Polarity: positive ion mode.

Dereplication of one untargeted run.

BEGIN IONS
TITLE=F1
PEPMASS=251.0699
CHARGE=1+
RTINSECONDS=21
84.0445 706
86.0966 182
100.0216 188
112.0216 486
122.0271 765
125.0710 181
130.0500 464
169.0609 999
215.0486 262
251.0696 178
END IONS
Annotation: Likely formula C8H14N2O5S ([M+H]+, ion C8H15N2O5S+). Likely class: Carboxylic acids and derivatives.
Structure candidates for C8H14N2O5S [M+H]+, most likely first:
  gamma-Glutamylcysteine, NC(CCC(=O)NC(CS)C(=O)O)C(=O)O (0.22)
  glutamylcysteine, NC(CCC(=O)O)C(=O)NC(CS)C(=O)O (0.05)
  something else (0.73)
Assigned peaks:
  m/z 84.0445 C4H6NO+
  m/z 86.0966 C5H12N+
  m/z 100.0216 C4H6NS+
  m/z 112.0216 C5H6NS+
  m/z 122.0271 C3H8NO2S+
  m/z 125.0710 C6H9N2O+
  m/z 130.0500 C5H8NO3+
  m/z 169.0609 C7H9N2O3+ (CH6O2S lost)
  m/z 215.0486 C8H11N2O3S+ (2 H2O lost)
  m/z 251.0696 precursor

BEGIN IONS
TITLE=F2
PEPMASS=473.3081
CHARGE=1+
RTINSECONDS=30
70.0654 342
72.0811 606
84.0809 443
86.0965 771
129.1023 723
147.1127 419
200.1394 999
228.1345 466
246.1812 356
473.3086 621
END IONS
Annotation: Likely formula C21H40N6O6 ([M+H]+, ion C21H41N6O6+). Likely class: Polypeptides.
Structure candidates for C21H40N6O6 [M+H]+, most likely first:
  CC(C)CC(NC(=O)C(N)CC(N)=O)C(=O)NC(C(=O)NC(CCCCN)C(=O)O)C(C)C (in silico) (0.17)
  CCC(C)C(NC(=O)C(N)CC(N)=O)C(=O)NC(C(=O)NC(CCCCN)C(=O)O)C(C)C (in silico) (0.05)
  something else (0.78)
Assigned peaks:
  m/z 70.0654 C4H8N+
  m/z 72.0811 C4H10N+
  m/z 84.0809 C5H10N+
  m/z 86.0965 C5H12N+
  m/z 129.1023 C6H13N2O+
  m/z 147.1127 C6H15N2O2+
  m/z 200.1394 C9H18N3O2+
  m/z 228.1345 C10H18N3O3+
  m/z 246.1812 C11H24N3O3+
  m/z 473.3086 precursor

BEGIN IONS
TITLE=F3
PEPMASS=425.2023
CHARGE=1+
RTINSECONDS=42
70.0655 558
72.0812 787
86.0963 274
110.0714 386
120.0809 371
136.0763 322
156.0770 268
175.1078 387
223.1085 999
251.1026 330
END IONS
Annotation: Likely formula C19H28N4O7 ([M+H]+, ion C19H29N4O7+). Likely class: Polypeptides.
Structure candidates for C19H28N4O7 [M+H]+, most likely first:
  CC(C)C(NC(=O)C(Cc1ccc(O)cc1)NC(=O)C(N)CO)C(=O)NCC(=O)O (in silico) (0.20)
  something else (0.80)
Assigned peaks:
  m/z 70.0655 C4H8N+
  m/z 72.0812 C4H10N+
  m/z 86.0963 C5H12N+
  m/z 110.0714 C5H8N3+
  m/z 120.0809 C8H10N+
  m/z 136.0763 C8H10NO+
  m/z 156.0770 C6H10N3O2+
  m/z 175.1078 C7H15N2O3+
  m/z 223.1085 C11H15N2O3+
  m/z 251.1026 C12H15N2O4+
